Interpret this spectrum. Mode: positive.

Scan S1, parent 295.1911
135.0806 100
159.1171 75 C12H15+
107.0857 68 C8H11+
93.0701 66 C7H9+
95.0856 65 C7H11+
137.0963 55 C9H13O+
153.0913 55 C9H13O2+
109.0649 54 C7H9O+
119.0856 54 C9H11+
125.0962 54
123.0806 53
99.0442 46 C5H7O2+
121.0398 44
99.0805 41 C6H11O+
125.0599 39 C7H9O2+
111.0806 39 C7H11O+
277.1520 38
149.0965 36 C10H13O+
97.0649 32 C6H9O+
277.1808 32 C17H25O3+ (H2O lost)
133.1014 31
201.1275 31 C14H17O+ (C3H10O3 lost)
167.1068 30 C10H15O2+
177.1276 30 C12H17O+
157.1014 27 C12H13+
81.0701 26 C6H9+
121.1014 25
199.1485 25 C15H19+ (C2H8O4 lost)
What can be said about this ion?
Ion C17H27O4+, likely [M+H]+ of C17H26O4; structure open. Confidence 0.88. tR 3.2 min.

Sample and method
Organism listed for the study: Homo sapiens
MS platform: Q Exactive
This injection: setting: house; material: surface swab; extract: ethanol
Title: Homechem LCMS data
Keywords: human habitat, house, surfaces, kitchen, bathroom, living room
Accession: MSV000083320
